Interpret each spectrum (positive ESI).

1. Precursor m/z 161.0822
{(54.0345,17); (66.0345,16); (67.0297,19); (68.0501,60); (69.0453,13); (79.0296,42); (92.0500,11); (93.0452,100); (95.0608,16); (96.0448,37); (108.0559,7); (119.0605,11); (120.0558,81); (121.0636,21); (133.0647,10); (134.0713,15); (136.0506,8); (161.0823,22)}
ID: Ion formula C8H9N4+; adduct and structure open. Confidence 1.00. RT = 0.0 min.
Assigned peaks: 54.0345 C3H4N+; 66.0345 C4H4N+ loss of C4H5N3; 67.0297 C3H3N2+ loss of C5H6N2; 68.0501 C4H6N+ loss of C4H3N3; 69.0453 C3H5N2+ loss of C5H4N2; 79.0296 C4H3N2+ loss of C4H6N2; 92.0500 C6H6N+ loss of C2H3N3; 93.0452 C5H5N2+ loss of C3H4N2; 95.0608 C5H7N2+ loss of C3H2N2; 108.0559 C5H6N3+ loss of C3H3N; 119.0605 C7H7N2+ loss of CH2N2; 120.0558 C6H6N3+ loss of C2H3N; 121.0636 C6H7N3+•; 134.0713 C7H8N3+ loss of HCN; 161.0823 C8H9N4+ (precursor)

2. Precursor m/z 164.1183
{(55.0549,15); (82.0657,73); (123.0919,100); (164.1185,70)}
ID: Ion formula C9H14N3+; adduct and structure open. Confidence 1.00. RT = 0.1 min.
Assigned peaks: 55.0549 C4H7+; 82.0657 C5H8N+ loss of C4H6N2; 123.0919 C7H11N2+ loss of C2H3N; 164.1185 C9H14N3+ (precursor)

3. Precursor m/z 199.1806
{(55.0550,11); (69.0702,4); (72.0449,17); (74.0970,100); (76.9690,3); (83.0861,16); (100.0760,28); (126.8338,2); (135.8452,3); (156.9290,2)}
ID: Ion C11H23N2O+, likely [M+H]+ of C11H22N2O; structure open. Confidence 0.96. RT = 0.1 min.
Candidates for C11H22N2O [M+H]+, with the chance of each: 0.20 3-cyclohexyl-1,1-diethylurea, CCN(CC)C(=O)NC1CCCCC1; 0.80 other
Assigned peaks: 55.0550 C4H7+; 72.0449 C3H6NO+; 74.0970 C4H12N+; 83.0861 C6H11+; 100.0760 C5H10NO+ loss of C6H13N

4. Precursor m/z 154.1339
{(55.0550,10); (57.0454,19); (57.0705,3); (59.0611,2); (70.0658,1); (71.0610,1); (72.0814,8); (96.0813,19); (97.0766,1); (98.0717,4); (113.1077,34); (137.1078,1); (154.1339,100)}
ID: Ion formula C8H16N3+; adduct and structure open. Confidence 1.00. RT = 0.2 min.
Assigned peaks: 55.0550 C4H7+ loss of C4H9N3; 57.0454 C2H5N2+ loss of C6H11N; 57.0705 C4H9+ loss of C4H7N3; 59.0611 C2H7N2+ loss of C6H9N; 70.0658 C4H8N+ loss of C4H8N2; 72.0814 C4H10N+ loss of C4H6N2; 96.0813 C6H10N+ loss of C2H6N2; 97.0766 C5H9N2+ loss of C3H7N; 98.0717 C4H8N3+ loss of C4H8; 113.1077 C6H13N2+ loss of C2H3N; 154.1339 C8H16N3+ (precursor)

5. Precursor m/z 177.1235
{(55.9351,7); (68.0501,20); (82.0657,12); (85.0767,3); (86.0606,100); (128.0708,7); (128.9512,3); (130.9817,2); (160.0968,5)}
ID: Ion formula C7H17N2O3+; adduct and structure open. Class: Carboxylic acids and derivatives. Confidence 1.00. RT = 0.5 min.
Assigned peaks: 68.0501 C4H6N+; 82.0657 C5H8N+ loss of C2H9NO3; 86.0606 C4H8NO+ loss of C3H9NO2; 128.0708 C6H10NO2+ loss of CH7NO; 160.0968 C7H14NO3+ loss of NH3

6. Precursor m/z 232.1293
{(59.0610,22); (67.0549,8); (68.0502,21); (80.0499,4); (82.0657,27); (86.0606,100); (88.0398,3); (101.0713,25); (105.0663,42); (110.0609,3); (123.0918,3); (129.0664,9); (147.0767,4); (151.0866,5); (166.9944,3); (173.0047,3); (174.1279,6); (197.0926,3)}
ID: Ion C9H18N3O4+, likely [M+H]+ of C9H17N3O4; structure open. Class: Carboxylic acids and derivatives. Confidence 0.95. RT = 0.6 min.
Assigned peaks: 59.0610 C2H7N2+; 67.0549 C5H7+; 68.0502 C4H6N+; 80.0499 C5H6N+; 82.0657 C5H8N+; 86.0606 C4H8NO+; 101.0713 C4H9N2O+; 105.0663 C3H9N2O2+; 129.0664 C5H9N2O2+; 151.0866 C8H11N2O+ loss of CH7NO3

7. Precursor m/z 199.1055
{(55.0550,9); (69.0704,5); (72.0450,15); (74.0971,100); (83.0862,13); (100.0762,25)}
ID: Ion formula C7H16N2NaO3+; adduct and structure open. Another ion of the same compound would help confirm this. Confidence 0.98. RT = 0.6 min.
Assigned peaks: 55.0550 C4H7+; 69.0704 C5H9+; 72.0450 C3H6NO+; 74.0971 C4H12N+; 83.0862 C6H11+; 100.0762 C5H10NO+ loss of C2H6NNaO2

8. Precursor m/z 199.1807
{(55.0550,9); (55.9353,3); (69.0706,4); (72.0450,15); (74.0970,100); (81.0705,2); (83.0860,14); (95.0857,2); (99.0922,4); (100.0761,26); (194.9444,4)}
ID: Ion C11H23N2O+, likely [M+H]+ of C11H22N2O; structure open. Confidence 0.95. RT = 0.6 min.
Candidates for C11H22N2O [M+H]+, with the chance of each: 0.20 3-cyclohexyl-1,1-diethylurea, CCN(CC)C(=O)NC1CCCCC1; 0.80 other
Assigned peaks: 55.0550 C4H7+; 72.0450 C3H6NO+; 74.0970 C4H12N+; 83.0860 C6H11+; 99.0922 C5H11N2+; 100.0761 C5H10NO+ loss of C6H13N

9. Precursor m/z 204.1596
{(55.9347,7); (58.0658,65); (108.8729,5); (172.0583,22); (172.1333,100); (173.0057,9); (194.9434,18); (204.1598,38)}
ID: Ion formula C10H22NO3+; adduct and structure open. Confidence 0.99. RT = 0.6 min.
Assigned peaks: 58.0658 C3H8N+; 172.1333 C9H18NO2+ loss of CH4O; 204.1598 C10H22NO3+ (precursor)

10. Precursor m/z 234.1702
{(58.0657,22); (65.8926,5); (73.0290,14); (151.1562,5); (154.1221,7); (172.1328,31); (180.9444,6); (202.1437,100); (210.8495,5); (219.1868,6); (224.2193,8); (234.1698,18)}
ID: Ion formula C11H24NO4+; adduct and structure open. Confidence 0.98. RT = 0.6 min.
Assigned peaks: 58.0657 C3H8N+; 73.0290 C3H5O2+; 154.1221 C9H16NO+ loss of C2H8O3; 172.1328 C9H18NO2+ loss of C2H6O2; 202.1437 C10H20NO3+ loss of CH4O; 234.1698 C11H24NO4+ (precursor)

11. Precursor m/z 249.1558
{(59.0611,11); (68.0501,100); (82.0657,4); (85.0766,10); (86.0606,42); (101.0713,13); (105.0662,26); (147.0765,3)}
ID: Putatively Negamycin (C9H20N4O4, [M+H]+): CN(CC(=O)O)NC(=O)CC(N)CC(O)CN. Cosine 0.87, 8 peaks. RT = 0.7 min.
Assigned peaks: 59.0611 C2H7N2+; 68.0501 C4H6N+; 85.0766 C4H9N2+; 86.0606 C4H8NO+; 101.0713 C4H9N2O+; 105.0662 C3H9N2O2+; 147.0765 C5H11N2O3+

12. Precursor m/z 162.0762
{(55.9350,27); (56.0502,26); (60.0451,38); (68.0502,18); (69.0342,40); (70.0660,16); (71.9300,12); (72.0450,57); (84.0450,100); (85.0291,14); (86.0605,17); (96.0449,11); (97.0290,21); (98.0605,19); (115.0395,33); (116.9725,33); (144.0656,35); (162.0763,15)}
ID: Ion formula C6H12NO4+; adduct and structure open. Confidence 1.00. RT = 0.8 min.
Assigned peaks: 56.0502 C3H6N+; 60.0451 C2H6NO+; 68.0502 C4H6N+ loss of C2H6O4; 69.0342 C4H5O+ loss of C2H7NO3; 70.0660 C4H8N+ loss of C2H4O4; 72.0450 C3H6NO+ loss of C3H6O3; 84.0450 C4H6NO+ loss of C2H6O3; 85.0291 C4H5O2+ loss of C2H7NO2; 86.0605 C4H8NO+ loss of C2H4O3; 96.0449 C5H6NO+ loss of CH6O3; 97.0290 C5H5O2+ loss of CH7NO2; 98.0605 C5H8NO+ loss of CH2O2 + H2O; 115.0395 C5H7O3+ loss of CH5NO; 144.0656 C6H10NO3+ loss of H2O; 162.0763 C6H12NO4+ (precursor)

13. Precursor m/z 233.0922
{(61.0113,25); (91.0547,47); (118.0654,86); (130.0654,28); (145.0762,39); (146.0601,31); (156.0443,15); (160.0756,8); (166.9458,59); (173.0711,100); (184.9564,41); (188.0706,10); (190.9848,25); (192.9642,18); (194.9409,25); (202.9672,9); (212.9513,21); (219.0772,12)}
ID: Ion formula C12H13N2O3+; adduct and structure open. Confidence 0.99. RT = 0.9 min.
Assigned peaks: 91.0547 C7H7+; 118.0654 C8H8N+; 130.0654 C9H8N+; 145.0762 C9H9N2+ loss of C3H4O3; 146.0601 C9H8NO+ loss of C3H5NO2; 156.0443 C10H6NO+ loss of C2H7NO2; 160.0756 C10H10NO+ loss of C2H3NO2; 173.0711 C10H9N2O+ loss of C2H4O2; 188.0706 C11H10NO2+ loss of CH3NO; 219.0772 C11H11N2O3+ loss of CH2

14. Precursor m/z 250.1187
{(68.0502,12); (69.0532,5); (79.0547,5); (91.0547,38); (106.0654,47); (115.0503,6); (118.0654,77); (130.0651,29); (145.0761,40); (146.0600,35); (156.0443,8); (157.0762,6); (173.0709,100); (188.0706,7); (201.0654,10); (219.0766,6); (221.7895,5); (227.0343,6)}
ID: Ion formula C12H16N3O3+; adduct and structure open. Confidence 0.97. RT = 0.9 min.
Assigned peaks: 68.0502 C4H6N+; 79.0547 C6H7+; 91.0547 C7H7+; 106.0654 C7H8N+; 115.0503 C4H7N2O2+; 118.0654 C8H8N+; 130.0651 C9H8N+; 145.0761 C9H9N2+; 146.0600 C9H8NO+; 156.0443 C10H6NO+ loss of C2H10N2O2; 157.0762 C10H9N2+ loss of C2H7NO3; 173.0709 C10H9N2O+ loss of C2H7NO2; 188.0706 C11H10NO2+ loss of CH6N2O; 201.0654 C11H9N2O2+ loss of CH7NO; 219.0766 C11H11N2O3+ loss of CH5N

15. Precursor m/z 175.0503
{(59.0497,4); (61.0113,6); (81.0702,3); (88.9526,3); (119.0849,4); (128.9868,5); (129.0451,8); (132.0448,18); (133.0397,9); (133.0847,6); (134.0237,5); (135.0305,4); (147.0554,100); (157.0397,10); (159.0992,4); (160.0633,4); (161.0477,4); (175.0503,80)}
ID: Ion formula C9H7N2O2+; adduct and structure open. Confidence 1.00. RT = 1.4 min.
Assigned peaks: 129.0451 C8H5N2+ loss of CH2O2; 132.0448 C8H6NO+ loss of HNCO; 133.0397 C7H5N2O+ loss of C2H2O; 134.0237 C7H4NO2+ loss of C2H3N; 147.0554 C8H7N2O+ loss of CO; 157.0397 C9H5N2O+ loss of H2O; 175.0503 C9H7N2O2+ (precursor)

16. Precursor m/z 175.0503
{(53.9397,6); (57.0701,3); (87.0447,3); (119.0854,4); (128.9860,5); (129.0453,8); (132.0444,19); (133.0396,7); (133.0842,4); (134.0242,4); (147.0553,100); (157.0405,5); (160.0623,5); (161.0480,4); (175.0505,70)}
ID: Ion formula C9H7N2O2+; adduct and structure open. Confidence 1.00. RT = 1.7 min.
Assigned peaks: 129.0453 C8H5N2+ loss of CH2O2; 132.0444 C8H6NO+ loss of HNCO; 133.0396 C7H5N2O+ loss of C2H2O; 134.0242 C7H4NO2+ loss of C2H3N; 147.0553 C8H7N2O+ loss of CO; 157.0405 C9H5N2O+ loss of H2O; 175.0505 C9H7N2O2+ (precursor)

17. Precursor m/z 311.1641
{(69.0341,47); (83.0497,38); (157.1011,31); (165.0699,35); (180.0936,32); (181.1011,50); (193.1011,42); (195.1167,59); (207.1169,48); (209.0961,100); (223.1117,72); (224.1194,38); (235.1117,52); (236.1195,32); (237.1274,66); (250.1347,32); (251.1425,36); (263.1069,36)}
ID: Ion formula C20H23O3+; adduct and structure open. Confidence 0.97. RT = 2.1 min.
Assigned peaks: 69.0341 C4H5O+; 83.0497 C5H7O+; 157.1011 C12H13+; 165.0699 C13H9+; 180.0936 C14H12+•; 181.1011 C14H13+; 193.1011 C15H13+; 195.1167 C15H15+; 207.1169 C16H15+; 209.0961 C15H13O+; 223.1117 C16H15O+ loss of C4H8O2; 224.1194 C16H16O+•; 235.1117 C17H15O+ loss of C3H8O2; 236.1195 C17H16O+•; 237.1274 C17H17O+ loss of C3H6O2; 263.1069 C18H15O2+ loss of C2H8O

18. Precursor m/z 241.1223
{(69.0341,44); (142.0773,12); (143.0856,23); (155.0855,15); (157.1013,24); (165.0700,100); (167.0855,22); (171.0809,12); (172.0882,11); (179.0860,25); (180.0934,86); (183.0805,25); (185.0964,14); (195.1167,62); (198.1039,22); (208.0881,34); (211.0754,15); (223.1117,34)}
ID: Ion formula C16H17O2+; adduct and structure open. Confidence 0.99. RT = 2.1 min.
Assigned peaks: 69.0341 C4H5O+; 142.0773 C11H10+•; 143.0856 C11H11+ loss of C5H6O2; 155.0855 C12H11+ loss of C4H6O2; 157.1013 C12H13+ loss of C4H4O2; 165.0700 C13H9+ loss of C3H8O2; 167.0855 C13H11+ loss of C3H6O2; 171.0809 C12H11O+ loss of C4H6O; 172.0882 C12H12O+•; 179.0860 C14H11+ loss of C2H6O2; 180.0934 C14H12+•; 183.0805 C13H11O+ loss of C3H6O; 185.0964 C13H13O+ loss of C3H4O; 195.1167 C15H15+ loss of CH2O2; 198.1039 C14H14O+•; 208.0881 C15H12O+•; 211.0754 C14H11O2+ loss of C2H6; 223.1117 C16H15O+ loss of H2O

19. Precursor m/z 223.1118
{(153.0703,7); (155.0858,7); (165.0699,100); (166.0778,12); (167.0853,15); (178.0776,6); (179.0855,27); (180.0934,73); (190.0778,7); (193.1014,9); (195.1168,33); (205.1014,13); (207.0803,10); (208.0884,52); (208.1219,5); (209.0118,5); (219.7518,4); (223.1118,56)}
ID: Ion formula C16H15O+; adduct and structure open. Confidence 1.00. RT = 2.1 min.
Assigned peaks: 153.0703 C12H9+ loss of C4H6O; 155.0858 C12H11+ loss of C4H4O; 165.0699 C13H9+ loss of C3H6O; 166.0778 C13H10+•; 167.0853 C13H11+ loss of C3H4O; 179.0855 C14H11+ loss of C2H4O; 180.0934 C14H12+•; 193.1014 C15H13+ loss of CH2O; 195.1168 C15H15+ loss of CO; 205.1014 C16H13+ loss of H2O; 207.0803 C15H11O+ loss of CH4; 208.0884 C15H12O+•; 223.1118 C16H15O+ (precursor)

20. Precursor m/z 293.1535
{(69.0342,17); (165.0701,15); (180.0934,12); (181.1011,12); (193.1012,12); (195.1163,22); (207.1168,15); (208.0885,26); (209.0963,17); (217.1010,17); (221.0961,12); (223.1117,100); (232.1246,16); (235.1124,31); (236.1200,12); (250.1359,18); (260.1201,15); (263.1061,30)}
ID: Ion formula C20H21O2+; adduct and structure open. Confidence 1.00. RT = 2.1 min.
Assigned peaks: 69.0342 C4H5O+; 165.0701 C13H9+; 180.0934 C14H12+•; 181.1011 C14H13+; 193.1012 C15H13+; 195.1163 C15H15+ loss of C5H6O2; 207.1168 C16H15+ loss of C4H6O2; 208.0885 C15H12O+•; 209.0963 C15H13O+ loss of C5H8O; 217.1010 C17H13+ loss of C3H8O2; 221.0961 C16H13O+ loss of C4H8O; 223.1117 C16H15O+ loss of C4H6O; 232.1246 C18H16+•; 235.1124 C17H15O+ loss of C3H6O; 236.1200 C17H16O+•; 250.1359 C18H18O+•; 260.1201 C19H16O+•

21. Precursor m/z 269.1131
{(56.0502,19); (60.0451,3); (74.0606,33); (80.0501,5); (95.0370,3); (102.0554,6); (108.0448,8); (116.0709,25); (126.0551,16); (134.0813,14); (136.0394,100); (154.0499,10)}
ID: Ion C12H17N2O5+, likely [M+H]+ of C12H16N2O5; structure open. Confidence 0.98. RT = 2.2 min.
Candidates for C12H16N2O5 [M+H]+, with the chance of each: 0.20 COC(=O)C(NC(=O)c1cccc(N)c1O)C(C)O (in silico); 0.80 other
Assigned peaks: 56.0502 C3H6N+; 74.0606 C3H8NO+; 80.0501 C5H6N+; 102.0554 C4H8NO2+; 108.0448 C6H6NO+; 116.0709 C5H10NO2+; 126.0551 C6H8NO2+; 134.0813 C5H12NO3+; 136.0394 C7H6NO2+; 154.0499 C7H8NO3+

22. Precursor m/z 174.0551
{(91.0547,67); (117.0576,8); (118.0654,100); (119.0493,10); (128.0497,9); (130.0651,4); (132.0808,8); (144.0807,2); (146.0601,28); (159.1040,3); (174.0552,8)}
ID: Ion formula C10H8NO2+; adduct and structure open. Confidence 1.00. RT = 2.3 min.
Assigned peaks: 91.0547 C7H7+ loss of C3HNO2; 118.0654 C8H8N+ loss of C2O2; 119.0493 C8H7O+ loss of C2HNO; 128.0497 C9H6N+ loss of CH2O2; 130.0651 C9H8N+ loss of CO2; 146.0601 C9H8NO+ loss of CO; 174.0552 C10H8NO2+ (precursor)

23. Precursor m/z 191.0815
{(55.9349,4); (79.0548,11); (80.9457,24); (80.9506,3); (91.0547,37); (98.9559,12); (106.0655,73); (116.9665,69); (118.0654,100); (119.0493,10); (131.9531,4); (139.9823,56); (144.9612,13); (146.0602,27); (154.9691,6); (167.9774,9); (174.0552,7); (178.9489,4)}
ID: Ion formula C10H11N2O2+; adduct and structure open. Confidence 1.00. RT = 2.4 min.
Candidates, with the chance of each: 0.13 3-phenylpiperazine-2,5-dione, O=C1CNC(=O)C(c2ccccc2)N1 as [M+H]+; 0.04 2-[[(2S)-2-amino-2-phenylacetyl]amino]acetic acid, NC(C(=O)NCC(=O)O)c1ccccc1 as [M+H-H2O]+; 0.83 other
Assigned peaks: 79.0548 C6H7+; 91.0547 C7H7+; 106.0655 C7H8N+ loss of C3H3NO2; 118.0654 C8H8N+ loss of C2H3NO2; 119.0493 C8H7O+ loss of C2H4N2O; 146.0602 C9H8NO+ loss of CH3NO; 174.0552 C10H8NO2+ loss of NH3

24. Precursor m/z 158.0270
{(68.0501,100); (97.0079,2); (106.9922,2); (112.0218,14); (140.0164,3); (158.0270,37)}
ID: Ion formula C6H8NO2S+; adduct and structure open. Confidence 1.00. RT = 2.4 min.
Assigned peaks: 68.0501 C4H6N+ loss of C2H2O2S; 112.0218 C5H6NS+ loss of CH2O2; 158.0270 C6H8NO2S+ (precursor)

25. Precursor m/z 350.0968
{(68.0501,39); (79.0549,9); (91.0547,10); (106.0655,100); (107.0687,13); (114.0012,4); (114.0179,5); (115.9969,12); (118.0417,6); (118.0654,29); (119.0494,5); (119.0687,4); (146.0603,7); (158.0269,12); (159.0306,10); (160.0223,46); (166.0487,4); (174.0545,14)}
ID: Best ion formula, uncertain: C16H17FN3O3S+. Confidence 0.71. RT = 2.4 min.
Assigned peaks: 68.0501 C4H6N+; 114.0012 C4H4NOS+; 114.0179 C4H4NO3+; 115.9969 C4H3FNS+; 118.0417 C3H5FN3O+; 118.0654 C8H8N+; 119.0494 C8H7O+; 146.0603 C9H8NO+; 158.0269 C6H8NO2S+; 174.0545 C10H8NO2+

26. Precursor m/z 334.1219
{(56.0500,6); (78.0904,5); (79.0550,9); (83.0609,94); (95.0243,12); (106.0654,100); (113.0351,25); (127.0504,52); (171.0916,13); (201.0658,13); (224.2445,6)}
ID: Ion C16H20N3O3S+; neutral C16H19N3O3S, RDBE 9; structure open. RT = 2.4 min.
Assigned peaks: 56.0500 C3H6N+; 79.0550 C6H7+; 83.0609 C4H7N2+; 95.0243 C4H3N2O+; 106.0654 C7H8N+; 113.0351 C4H5N2O2+; 127.0504 C5H7N2O2+; 171.0916 C11H11N2+; 201.0658 C11H9N2O2+

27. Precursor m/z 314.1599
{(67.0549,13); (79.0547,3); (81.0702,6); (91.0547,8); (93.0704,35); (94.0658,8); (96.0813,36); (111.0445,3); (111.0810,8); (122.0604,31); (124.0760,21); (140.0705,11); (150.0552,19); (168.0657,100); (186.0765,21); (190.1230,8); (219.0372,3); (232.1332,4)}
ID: Ion C15H24NO6+, likely [M+H]+ of C15H23NO6; structure open. Confidence 0.94. RT = 2.7 min.
Candidates for C15H23NO6 [M+H]+, with the chance of each: 0.44 CC1(O)C(CCO)C(=O)NC1(C(=O)O)C(O)C1C=CCCC1; 0.56 other
Assigned peaks: 67.0549 C5H7+; 81.0702 C6H9+; 91.0547 C7H7+; 93.0704 C7H9+; 94.0658 C6H8N+; 96.0813 C6H10N+; 111.0810 C7H11O+; 122.0604 C7H8NO+; 124.0760 C7H10NO+; 140.0705 C7H10NO2+; 150.0552 C8H8NO2+; 168.0657 C8H10NO3+; 186.0765 C8H12NO4+; 190.1230 C12H16NO+; 232.1332 C14H18NO2+ loss of CH6O4

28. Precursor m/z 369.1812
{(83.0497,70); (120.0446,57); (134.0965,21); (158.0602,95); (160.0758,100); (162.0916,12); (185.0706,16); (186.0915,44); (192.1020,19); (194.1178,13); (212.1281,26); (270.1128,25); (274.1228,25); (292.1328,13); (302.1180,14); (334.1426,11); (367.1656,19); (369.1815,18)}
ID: Ion C21H25N2O4+, likely [M+H]+ of C21H24N2O4; structure open. Confidence 0.94. RT = 2.8 min.
Candidates for C21H24N2O4 [M+H]+, with the chance of each: 0.35 COC(=O)C1C(O)CCC2CN3Cc4c([nH]c5ccccc5c4=O)C3CC21; 0.04 COC(=O)C1=COC(C)C2CN3CCC4(Nc5ccccc5C4=O)C3CC12; 0.61 other
Assigned peaks: 83.0497 C5H7O+; 120.0446 C7H6NO+; 134.0965 C9H12N+; 158.0602 C10H8NO+; 160.0758 C10H10NO+; 162.0916 C10H12NO+; 185.0706 C11H9N2O+; 186.0915 C12H12NO+; 192.1020 C11H14NO2+; 194.1178 C11H16NO2+; 212.1281 C11H18NO3+; 270.1128 C16H16NO3+ loss of C5H9NO; 274.1228 C19H16NO+ loss of C2H9NO3; 302.1180 C20H16NO2+ loss of CH9NO2; 369.1815 C21H25N2O4+ (precursor)

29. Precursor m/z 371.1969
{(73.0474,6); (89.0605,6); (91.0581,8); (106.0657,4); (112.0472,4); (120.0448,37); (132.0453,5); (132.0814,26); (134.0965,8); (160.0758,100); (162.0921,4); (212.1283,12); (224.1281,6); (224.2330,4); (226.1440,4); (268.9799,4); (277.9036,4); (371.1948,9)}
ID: Ion C21H27N2O4+, likely [M+H]+ of C21H26N2O4; structure open. Confidence 0.95. RT = 2.9 min.
Candidates for C21H26N2O4 [M+H]+, with the chance of each: 0.17 COC(=O)C1C(O)CCC2CN3CCC4(O)C(=Nc5ccccc54)C3CC21; 0.11 COC(=O)C1C(O)CCC2CN3CCC4(Nc5ccccc5C4=O)C3CC21; 0.06 CCC1CN2CCC3(O)C(=Nc4ccccc43)C2CC1C(=COC)C(=O)O; 0.03 COC(=O)C1C(O)CCC2CN3CCc4c(n(O)c5ccccc45)C3CC21; 0.63 other
Assigned peaks: 106.0657 C7H8N+; 120.0448 C7H6NO+; 132.0453 C8H6NO+; 132.0814 C9H10N+; 134.0965 C9H12N+; 160.0758 C10H10NO+; 162.0921 C10H12NO+; 212.1283 C11H18NO3+; 224.1281 C12H18NO3+; 226.1440 C12H20NO3+; 371.1948 C21H27N2O4+ (precursor)

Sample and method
MS platform: Q Exactive HF
Preparation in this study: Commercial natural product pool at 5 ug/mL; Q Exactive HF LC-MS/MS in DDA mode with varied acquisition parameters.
Run details: method: DDA, NCE 50; dose: 5 ug/mL; material: commercial natural products pool
Dataset: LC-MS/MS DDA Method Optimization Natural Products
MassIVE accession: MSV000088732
